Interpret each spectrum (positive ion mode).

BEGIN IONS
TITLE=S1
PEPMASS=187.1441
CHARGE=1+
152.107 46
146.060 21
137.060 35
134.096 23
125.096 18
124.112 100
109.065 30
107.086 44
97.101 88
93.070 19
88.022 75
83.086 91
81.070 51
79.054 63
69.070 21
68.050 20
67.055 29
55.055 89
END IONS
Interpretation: Ion formula C9H19N2O2+; adduct and structure open. Estimated probability 1.00. It comes off at 2.7 min.
Peak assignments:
  55.055 C4H7+
  67.055 C5H7+
  68.050 C4H6N+
  69.070 C5H9+
  79.054 C6H7+
  81.070 C6H9+
  83.086 C6H11+
  93.070 C7H9+ (loss of C2H10N2O2)
  97.101 C7H13+ (loss of C2H6N2O2)
  107.086 C8H11+ (loss of CH8N2O2)
  109.065 C7H9O+ (loss of C2H10N2O)
  124.112 C8H14N+ (loss of CH5NO2)
  125.096 C8H13O+ (loss of CH6N2O)
  134.096 C9H12N+ (loss of 2 H2O + NH3)
  152.107 C9H14NO+ (loss of H2O + NH3)

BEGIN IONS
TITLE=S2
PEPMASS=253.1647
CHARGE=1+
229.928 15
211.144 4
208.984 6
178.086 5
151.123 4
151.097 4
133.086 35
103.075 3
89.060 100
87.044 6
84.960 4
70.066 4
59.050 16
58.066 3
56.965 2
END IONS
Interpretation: Likely formula C11H24O6 ([M+H]+, ion C11H25O6+). Estimated probability 0.95. It comes off at 2.0 min.
Peak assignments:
  59.050 C3H7O+
  87.044 C4H7O2+
  89.060 C4H9O2+
  133.086 C6H13O3+
Candidates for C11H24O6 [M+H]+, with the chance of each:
  CC(CO)OCCOCCOCCOCCO (in silico), p=0.11
  something else, p=0.89

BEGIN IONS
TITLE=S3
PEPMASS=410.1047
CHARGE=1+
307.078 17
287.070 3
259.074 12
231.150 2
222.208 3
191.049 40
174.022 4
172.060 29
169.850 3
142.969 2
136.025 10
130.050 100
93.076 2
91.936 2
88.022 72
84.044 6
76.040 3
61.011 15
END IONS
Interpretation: Likely formula C14H23N3O7S2 ([M+H]+, ion C14H24N3O7S2+). Class: Carboxylic acids and derivatives. Estimated probability 0.99. It comes off at 2.0 min.
Peak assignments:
  61.011 C2H5S+
  84.044 C4H6NO+
  88.022 C3H6NS+
  130.050 C5H8NO3+
  172.060 C7H10NO4+
  174.022 C6H8NO3S+
  259.074 C10H15N2O4S+
  307.078 C11H19N2O4S2+
Candidates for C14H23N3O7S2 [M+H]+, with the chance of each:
  CSCSCC(NC(=O)CCC(NC(C)=O)C(=O)O)C(=O)NCC(=O)O (in silico), p=0.21
  CSCSCC(NC(=O)C(CCC(=O)O)NC(C)=O)C(=O)NCC(=O)O, p=0.08
  something else, p=0.71

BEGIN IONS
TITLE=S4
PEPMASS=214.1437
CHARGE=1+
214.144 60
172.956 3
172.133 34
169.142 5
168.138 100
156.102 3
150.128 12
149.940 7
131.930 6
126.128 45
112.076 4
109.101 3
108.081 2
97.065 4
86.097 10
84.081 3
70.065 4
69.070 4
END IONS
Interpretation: Likely formula C11H19NO3 ([M+H]+, ion C11H20NO3+). Class: Carboxylic acids and derivatives. Estimated probability 0.97. It comes off at 3.9 min.
Peak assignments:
  69.070 C5H9+
  70.065 C4H8N+
  86.097 C5H12N+
  112.076 C6H10NO+
  126.128 C8H16N+ (loss of C3H4O3)
  150.128 C10H16N+ (loss of CH2O2 + H2O)
  168.138 C10H18NO+ (loss of CH2O2)
  172.133 C9H18NO2+ (loss of C2H2O)
  214.144 precursor
Candidates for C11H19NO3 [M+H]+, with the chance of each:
  4-methyl-2-[[(Z)-4-oxopent-2-en-2-yl]amino]pentanoic acid, CC(=O)C=C(C)NC(CC(C)C)C(=O)O, p=0.30
  CCC(C)C(NC(C)=CC(C)=O)C(=O)O (in silico), p=0.03
  something else, p=0.67

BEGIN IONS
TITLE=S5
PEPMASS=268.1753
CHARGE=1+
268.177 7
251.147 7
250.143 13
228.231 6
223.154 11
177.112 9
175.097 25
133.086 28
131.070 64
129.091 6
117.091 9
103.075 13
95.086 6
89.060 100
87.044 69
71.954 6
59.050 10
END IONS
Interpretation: Likely formula C11H22O6 ([M+NH4]+, ion C11H26NO6+). Estimated probability 0.93. It comes off at 2.3 min.
Peak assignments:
  59.050 C3H7O+
  87.044 C4H7O2+
  89.060 C4H9O2+
  95.086 C7H11+
  103.075 C5H11O2+
  117.091 C6H13O2+
  129.091 C7H13O2+
  131.070 C6H11O3+
  133.086 C6H13O3+
  175.097 C8H15O4+ (loss of C3H11NO2)
  177.112 C8H17O4+ (loss of C3H9NO2)
  223.154 C10H23O5+ (loss of CH3NO)
  268.177 precursor
Candidates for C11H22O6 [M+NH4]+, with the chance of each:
  COCCOCCOCCOCCOCC=O, p=0.22
  methyl 3-[2-[2-(2-methoxyethoxy)ethoxy]ethoxy]propanoate, COCCOCCOCCOCCC(=O)OC, p=0.14
  something else, p=0.64

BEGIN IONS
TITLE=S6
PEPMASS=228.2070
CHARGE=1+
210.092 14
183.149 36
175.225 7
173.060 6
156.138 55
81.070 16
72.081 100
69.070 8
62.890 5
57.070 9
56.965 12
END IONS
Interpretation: Ion formula C12H26N3O+; adduct and structure open. Estimated probability 0.96. It comes off at 3.4 min.
Peak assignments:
  57.070 C4H9+
  69.070 C5H9+
  72.081 C4H10N+
  81.070 C6H9+
  156.138 C9H18NO+ (loss of C3H8N2)
  183.149 C10H19N2O+ (loss of C2H7N)

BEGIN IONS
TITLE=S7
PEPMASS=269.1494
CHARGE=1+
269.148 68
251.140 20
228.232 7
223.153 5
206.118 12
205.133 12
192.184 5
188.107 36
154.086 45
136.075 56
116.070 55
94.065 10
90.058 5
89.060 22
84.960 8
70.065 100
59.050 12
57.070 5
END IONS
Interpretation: Likely formula C13H20N2O4 ([M+H]+, ion C13H21N2O4+). Class: Carboxylic acids and derivatives. Estimated probability 0.74. It comes off at 2.1 min.
Peak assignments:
  57.070 C4H9+
  59.050 C3H7O+
  70.065 C4H8N+
  89.060 C4H9O2+
  94.065 C6H8N+
  116.070 C5H10NO2+
  136.075 C8H10NO+
  154.086 C8H12NO2+
  188.107 C12H14NO+ (loss of CH7NO3)
  205.133 C12H17N2O+ (loss of CH2O2 + H2O)
  206.118 C12H16NO2+ (loss of CH5NO2)
  251.140 C13H19N2O3+ (loss of H2O)
  269.148 precursor

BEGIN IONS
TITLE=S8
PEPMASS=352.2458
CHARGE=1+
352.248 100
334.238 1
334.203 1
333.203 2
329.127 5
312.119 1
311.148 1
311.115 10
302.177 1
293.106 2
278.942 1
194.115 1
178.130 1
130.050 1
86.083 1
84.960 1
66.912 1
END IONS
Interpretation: No annotation. It comes off at 4.0 min.

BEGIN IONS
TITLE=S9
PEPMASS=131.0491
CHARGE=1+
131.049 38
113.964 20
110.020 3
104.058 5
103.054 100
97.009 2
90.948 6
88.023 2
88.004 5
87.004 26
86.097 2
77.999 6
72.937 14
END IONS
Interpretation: Ion formula C9H7O+; adduct and structure open. Estimated probability 0.92. It comes off at 3.1 min.
Peak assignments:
  103.054 C8H7+ (loss of CO)
  131.049 precursor
Candidates, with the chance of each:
  Cinnamic acid, O=C(O)C=Cc1ccccc1 as [M+H-H2O]+, p=0.22
  Indenone, O=C1C=Cc2ccccc21 as [M+H]+, p=0.04
  something else, p=0.74

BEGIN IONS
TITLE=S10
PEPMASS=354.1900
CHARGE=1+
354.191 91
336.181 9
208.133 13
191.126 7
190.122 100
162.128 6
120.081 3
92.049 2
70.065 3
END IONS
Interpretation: Best formula C18H27NO6 as [M+H]+; not identified further. It comes off at 2.3 min.
Peak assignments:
  162.128 C11H16N+
  190.122 C12H16NO+
  208.133 C12H18NO2+
  336.181 C18H26NO5+ (loss of H2O)
  354.191 precursor

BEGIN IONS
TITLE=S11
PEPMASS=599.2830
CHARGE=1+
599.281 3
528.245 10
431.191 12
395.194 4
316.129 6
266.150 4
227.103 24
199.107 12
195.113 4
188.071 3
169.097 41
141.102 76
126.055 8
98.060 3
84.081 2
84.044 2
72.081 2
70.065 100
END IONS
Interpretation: Likely formula C29H38N6O8 ([M+H]+, ion C29H39N6O8+). Class: Polypeptides. Estimated probability 1.00. It comes off at 2.8 min.
Peak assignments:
  70.065 C4H8N+
  126.055 C6H8NO2+
  141.102 C7H13N2O+
  169.097 C8H13N2O2+
  199.107 C9H15N2O3+
  227.103 C10H15N2O4+
  316.129 C16H18N3O4+
  431.191 C21H27N4O6+
  528.245 C26H34N5O7+ (loss of C3H5NO)
  599.281 precursor
Candidates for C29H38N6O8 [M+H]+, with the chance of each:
  CC(N)C(=O)N1CCCC1C(=O)N1CCCC1C(=O)NC(CCC(=O)O)C(=O)NC(Cc1c[nH]c2ccccc12)C(=O)O (in silico), p=0.22
  something else, p=0.78

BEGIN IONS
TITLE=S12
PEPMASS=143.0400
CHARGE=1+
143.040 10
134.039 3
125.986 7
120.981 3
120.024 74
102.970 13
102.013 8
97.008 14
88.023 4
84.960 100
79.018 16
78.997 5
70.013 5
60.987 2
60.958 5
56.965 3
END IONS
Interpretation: Unassigned. It comes off at 2.1 min.

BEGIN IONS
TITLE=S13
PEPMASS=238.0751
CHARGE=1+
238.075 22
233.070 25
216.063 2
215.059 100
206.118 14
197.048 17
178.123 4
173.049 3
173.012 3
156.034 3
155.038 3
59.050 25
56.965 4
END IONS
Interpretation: Unknown. It comes off at 2.6 min.

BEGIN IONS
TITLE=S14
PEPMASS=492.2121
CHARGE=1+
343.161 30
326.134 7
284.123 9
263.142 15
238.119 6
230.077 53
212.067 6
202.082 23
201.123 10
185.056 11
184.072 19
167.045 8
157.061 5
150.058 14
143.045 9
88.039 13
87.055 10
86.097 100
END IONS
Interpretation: Likely formula C19H33N5O8S ([M+H]+, ion C19H34N5O8S+). Class: Polypeptides. Estimated probability 0.99. It comes off at 2.3 min.
Peak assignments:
  86.097 C5H12N+
  87.055 C3H7N2O+
  88.039 C3H6NO2+
  143.045 C5H7N2O3+
  150.058 C5H12NO2S+
  157.061 C6H9N2O3+
  167.045 C7H7N2O3+
  184.072 C7H10N3O3+
  185.056 C7H9N2O4+
  201.123 C9H17N2O3+
  202.082 C7H12N3O4+
  212.067 C8H10N3O4+
  230.077 C8H12N3O5+
  238.119 C11H16N3O3+
  284.123 C12H18N3O5+
  326.134 C14H20N3O6+
  343.161 C14H23N4O6+
Candidates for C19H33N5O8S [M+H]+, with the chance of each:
  CSCCC(NC(=O)C(CC(C)C)NC(=O)C(CC(=O)O)NC(=O)C(N)CC(N)=O)C(=O)O (in silico), p=0.13
  CCC(C)C(NC(=O)C(CC(=O)O)NC(=O)C(N)CC(N)=O)C(=O)NC(CCSC)C(=O)O (in silico), p=0.07
  something else, p=0.80

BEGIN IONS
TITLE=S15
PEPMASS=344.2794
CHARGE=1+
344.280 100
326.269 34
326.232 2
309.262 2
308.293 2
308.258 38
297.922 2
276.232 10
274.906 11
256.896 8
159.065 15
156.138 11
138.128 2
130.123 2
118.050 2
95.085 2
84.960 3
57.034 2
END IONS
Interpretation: Ion formula C19H38NO4+; adduct and structure open. Estimated probability 1.00. It comes off at 4.0 min.
Peak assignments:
  57.034 C3H5O+
  95.085 C7H11+
  118.050 C4H8NO3+
  130.123 C7H16NO+
  138.128 C9H16N+
  156.138 C9H18NO+
  159.065 C7H11O4+
  276.232 C18H30NO+ (loss of CH8O3)
  308.258 C19H34NO2+ (loss of 2 H2O)
  326.269 C19H36NO3+ (loss of H2O)
  344.280 precursor

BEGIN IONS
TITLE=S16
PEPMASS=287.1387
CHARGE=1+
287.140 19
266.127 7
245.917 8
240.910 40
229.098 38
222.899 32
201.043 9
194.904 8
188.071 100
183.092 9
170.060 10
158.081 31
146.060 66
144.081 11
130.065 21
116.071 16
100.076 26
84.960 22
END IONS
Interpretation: Likely formula C16H18N2O3 ([M+H]+, ion C16H19N2O3+). Estimated probability 0.95. It comes off at 4.1 min.
Peak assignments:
  100.076 C5H10NO+
  116.071 C5H10NO2+
  130.065 C9H8N+
  144.081 C10H10N+
  146.060 C9H8NO+
  158.081 C7H12NO3+
  170.060 C11H8NO+
  183.092 C12H11N2+
  188.071 C11H10NO2+ (loss of C5H9NO)
  229.098 C13H13N2O2+ (loss of C3H6O)
  287.140 precursor
Candidates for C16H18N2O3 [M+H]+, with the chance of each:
  CC(=O)C=C(C)NC(Cc1c[nH]c2ccccc12)C(=O)O, p=0.49
  something else, p=0.51

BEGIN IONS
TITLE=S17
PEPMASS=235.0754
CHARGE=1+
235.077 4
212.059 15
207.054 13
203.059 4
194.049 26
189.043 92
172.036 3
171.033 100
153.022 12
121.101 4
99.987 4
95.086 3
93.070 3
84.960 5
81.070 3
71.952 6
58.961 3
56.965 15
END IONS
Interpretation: No annotation. It comes off at 4.1 min.

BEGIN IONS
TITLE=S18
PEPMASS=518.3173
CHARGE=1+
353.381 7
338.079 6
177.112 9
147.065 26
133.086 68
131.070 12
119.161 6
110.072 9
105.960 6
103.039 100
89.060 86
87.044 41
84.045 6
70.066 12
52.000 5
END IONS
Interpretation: Likely formula C22H44O12 ([M+NH4]+, ion C22H48NO12+). Class: Carboxylic acids and derivatives. Estimated probability 0.91. It comes off at 2.8 min.
Peak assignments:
  87.044 C4H7O2+
  89.060 C4H9O2+
  103.039 C4H7O3+
  131.070 C6H11O3+
  133.086 C6H13O3+
  147.065 C6H11O4+
  177.112 C8H17O4+
Candidates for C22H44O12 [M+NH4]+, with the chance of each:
  CCOC(=O)COCCOCCOCCOCCOCCOCCOCCOCCOCCO (in silico), p=0.20
  COC(=O)CCOCCOCCOCCOCCOCCOCCOCCOCCOCCO, p=0.03
  something else, p=0.77

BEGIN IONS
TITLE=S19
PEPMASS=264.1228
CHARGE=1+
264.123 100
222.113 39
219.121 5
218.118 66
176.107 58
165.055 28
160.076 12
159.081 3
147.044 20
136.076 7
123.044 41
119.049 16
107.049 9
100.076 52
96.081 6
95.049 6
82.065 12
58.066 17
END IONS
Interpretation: Likely formula C14H17NO4 ([M+H]+, ion C14H18NO4+). Class: Carboxylic acids and derivatives. Estimated probability 0.98. It comes off at 3.2 min.
Peak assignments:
  58.066 C3H8N+
  82.065 C5H8N+
  95.049 C6H7O+
  96.081 C6H10N+
  100.076 C5H10NO+
  107.049 C7H7O+
  119.049 C8H7O+
  123.044 C7H7O2+
  136.076 C8H10NO+
  147.044 C9H7O2+
  159.081 C11H11O+
  160.076 C10H10NO+
  165.055 C9H9O3+ (loss of C5H9NO)
  176.107 C11H14NO+ (loss of C3H4O3)
  218.118 C13H16NO2+ (loss of CH2O2)
  222.113 C12H16NO3+ (loss of C2H2O)
  264.123 precursor
Candidates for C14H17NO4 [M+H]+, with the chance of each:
  CC(=O)C=C(C)NC(Cc1ccc(O)cc1)C(=O)O (in silico), p=0.11
  something else, p=0.89

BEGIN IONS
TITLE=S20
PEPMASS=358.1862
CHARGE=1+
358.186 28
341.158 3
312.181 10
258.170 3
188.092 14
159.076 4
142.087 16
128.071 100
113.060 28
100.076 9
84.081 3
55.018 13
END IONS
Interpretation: Ion formula C17H28NO7+; adduct and structure open. Class: Carboxylic acids and derivatives. Estimated probability 0.94. It comes off at 2.9 min.
Peak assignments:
  55.018 C3H3O+
  100.076 C5H10NO+
  113.060 C6H9O2+
  128.071 C6H10NO2+
  142.087 C7H12NO2+
  188.092 C8H14NO4+
  312.181 C16H26NO5+ (loss of CH2O2)
  358.186 precursor

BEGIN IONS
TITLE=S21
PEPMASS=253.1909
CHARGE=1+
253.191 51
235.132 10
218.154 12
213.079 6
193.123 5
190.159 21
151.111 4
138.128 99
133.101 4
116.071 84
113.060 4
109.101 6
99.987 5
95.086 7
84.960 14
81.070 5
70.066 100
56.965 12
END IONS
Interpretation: Best ion formula, uncertain: C14H25N2O2+. Class: Carboxylic acids and derivatives. Estimated probability 0.74. It comes off at 3.9 min.
Peak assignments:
  70.066 C4H8N+
  81.070 C6H9+
  95.086 C7H11+
  109.101 C8H13+
  113.060 C6H9O2+
  116.071 C5H10NO2+
  133.101 C10H13+
  138.128 C9H16N+
  151.111 C10H15O+
  190.159 C13H20N+ (loss of CH5NO2)
  193.123 C12H17O2+ (loss of C2H8N2)
  218.154 C14H20NO+ (loss of H2O + NH3)
  253.191 precursor

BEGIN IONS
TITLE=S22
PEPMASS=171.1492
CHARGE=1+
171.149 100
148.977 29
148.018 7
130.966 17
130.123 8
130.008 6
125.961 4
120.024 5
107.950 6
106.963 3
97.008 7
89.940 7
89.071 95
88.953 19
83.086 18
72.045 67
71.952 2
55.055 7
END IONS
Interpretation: Ion formula C9H19N2O+; adduct and structure open. Estimated probability 0.96. It comes off at 3.3 min.
Peak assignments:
  55.055 C4H7+
  72.045 C3H6NO+ (loss of C6H13N)
  83.086 C6H11+ (loss of C3H8N2O)
  89.071 C3H9N2O+ (loss of C6H10)
  130.123 C7H16NO+ (loss of C2H3N)
  171.149 precursor
Candidates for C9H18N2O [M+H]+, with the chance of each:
  3-Cyclohexyl-1,1-dimethylurea, CN(C)C(=O)NC1CCCCC1, p=0.37
  something else, p=0.63

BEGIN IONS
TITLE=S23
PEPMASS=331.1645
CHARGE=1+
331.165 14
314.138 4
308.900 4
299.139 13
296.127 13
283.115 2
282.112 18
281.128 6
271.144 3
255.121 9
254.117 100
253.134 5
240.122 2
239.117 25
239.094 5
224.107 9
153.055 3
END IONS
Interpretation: Likely formula C18H22N2O4 ([M+H]+, ion C18H23N2O4+). Estimated probability 0.82. It comes off at 2.4 min.
Peak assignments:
  224.107 C15H14NO+
  239.117 C15H15N2O+ (loss of C3H8O3)
  253.134 C16H17N2O+ (loss of C2H6O3)
  254.117 C16H16NO2+ (loss of C2H7NO2)
  281.128 C17H17N2O2+ (loss of CH6O2)
  282.112 C17H16NO3+ (loss of CH7NO)
  296.127 C18H18NO3+ (loss of H2O + NH3)
  299.139 C17H19N2O3+ (loss of CH4O)
  314.138 C18H20NO4+ (loss of NH3)
  331.165 precursor

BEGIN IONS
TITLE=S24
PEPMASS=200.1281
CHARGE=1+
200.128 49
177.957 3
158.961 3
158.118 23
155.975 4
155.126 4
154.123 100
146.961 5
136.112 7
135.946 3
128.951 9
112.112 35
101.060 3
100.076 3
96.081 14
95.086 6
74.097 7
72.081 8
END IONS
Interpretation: Likely formula C10H17NO3 ([M+H]+, ion C10H18NO3+). Class: Carboxylic acids and derivatives. Estimated probability 0.94. It comes off at 3.4 min.
Peak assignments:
  72.081 C4H10N+
  74.097 C4H12N+
  95.086 C7H11+
  96.081 C6H10N+
  112.112 C7H14N+ (loss of C3H4O3)
  136.112 C9H14N+ (loss of CH2O2 + H2O)
  154.123 C9H16NO+ (loss of CH2O2)
  158.118 C8H16NO2+ (loss of C2H2O)
  200.128 precursor

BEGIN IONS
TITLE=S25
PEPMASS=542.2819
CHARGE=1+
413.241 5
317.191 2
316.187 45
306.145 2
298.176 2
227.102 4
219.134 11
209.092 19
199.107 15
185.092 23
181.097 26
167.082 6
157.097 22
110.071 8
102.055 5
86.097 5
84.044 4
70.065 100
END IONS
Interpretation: Likely formula C24H39N5O9 ([M+H]+, ion C24H40N5O9+). Class: Polypeptides. Estimated probability 0.98. It comes off at 2.4 min.
Peak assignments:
  70.065 C4H8N+
  86.097 C5H12N+
  102.055 C4H8NO2+
  110.071 C5H8N3+
  157.097 C7H13N2O2+
  167.082 C8H11N2O2+
  181.097 C9H13N2O2+
  185.092 C8H13N2O3+
  199.107 C9H15N2O3+
  209.092 C10H13N2O3+
  219.134 C9H19N2O4+
  227.102 C10H15N2O4+
  316.187 C14H26N3O5+

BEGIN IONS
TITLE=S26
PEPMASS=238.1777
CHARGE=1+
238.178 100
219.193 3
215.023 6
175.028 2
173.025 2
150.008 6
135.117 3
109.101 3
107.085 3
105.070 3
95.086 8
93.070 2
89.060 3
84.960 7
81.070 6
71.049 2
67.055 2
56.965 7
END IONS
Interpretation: Ion formula C12H25NNaO2+; adduct and structure open. This ion alone may not settle the call. Estimated probability 0.98. It comes off at 4.0 min.
Peak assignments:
  67.055 C5H7+
  71.049 C4H7O+
  81.070 C6H9+
  93.070 C7H9+
  95.086 C7H11+
  105.070 C8H9+
  107.085 C8H11+
  109.101 C8H13+
  135.117 C10H15+
  238.178 precursor

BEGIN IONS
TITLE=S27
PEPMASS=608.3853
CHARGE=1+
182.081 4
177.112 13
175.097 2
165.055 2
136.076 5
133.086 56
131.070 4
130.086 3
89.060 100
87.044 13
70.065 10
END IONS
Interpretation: Ion formula C26H58NO14+; adduct and structure open. Class: Organooxygen compounds. Estimated probability 0.99. It comes off at 3.0 min.
Peak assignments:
  87.044 C4H7O2+
  89.060 C4H9O2+
  133.086 C6H13O3+
  177.112 C8H17O4+

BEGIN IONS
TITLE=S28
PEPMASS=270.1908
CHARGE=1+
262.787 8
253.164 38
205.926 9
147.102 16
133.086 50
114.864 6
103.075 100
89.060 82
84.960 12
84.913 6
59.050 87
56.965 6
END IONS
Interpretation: [M+NH4]+ of C11H24O6: 2,5,8,11,14-Pentaoxahexadecan-16-ol, COCCOCCOCCOCCOCCO. Class: Organooxygen compounds. Estimated probability 0.90. It comes off at 2.2 min.
Peak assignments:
  59.050 C3H7O+
  89.060 C4H9O2+
  103.075 C5H11O2+ from *CCOCCOC
  133.086 C6H13O3+
  147.102 C7H15O3+ from *CCOCCOCCOC
  253.164 C11H25O6+ (loss of NH3)
Candidates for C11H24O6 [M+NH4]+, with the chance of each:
  2,5,8,11,14-Pentaoxahexadecan-16-ol, COCCOCCOCCOCCOCCO, p=0.90
  something else, p=0.10

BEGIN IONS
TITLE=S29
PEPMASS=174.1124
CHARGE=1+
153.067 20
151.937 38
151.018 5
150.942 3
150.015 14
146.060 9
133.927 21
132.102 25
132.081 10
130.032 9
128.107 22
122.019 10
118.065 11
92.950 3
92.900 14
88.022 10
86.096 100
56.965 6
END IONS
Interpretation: Likely formula C8H15NO3 ([M+H]+, ion C8H16NO3+). Class: Carboxylic acids and derivatives. Estimated probability 0.95. It comes off at 2.4 min.
Peak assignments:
  86.096 C5H12N+ (loss of C3H4O3)
  128.107 C7H14NO+ (loss of CH2O2)
  132.102 C6H14NO2+ (loss of C2H2O)
Candidates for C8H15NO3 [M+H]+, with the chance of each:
  N-acetyl-l-leucine, CC(=O)NC(CC(C)C)C(=O)O, p=0.36
  N-Acetyl-allo-isoleucine, CCC(C)C(NC(C)=O)C(=O)O, p=0.20
  N-acetyl-d-norleucine, CCCCC(NC(C)=O)C(=O)O, p=0.07
  something else, p=0.37

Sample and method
Organism: Mus musculus
Mass spectrometer: Q Exactive
Extract: methanol-water (4:1)
Material: serum
Strain: C57BL/6N
Method: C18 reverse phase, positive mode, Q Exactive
Health: healthy
Treatment: control (no sleep deprivation)
Study: ONR Primary - plasma
Accession: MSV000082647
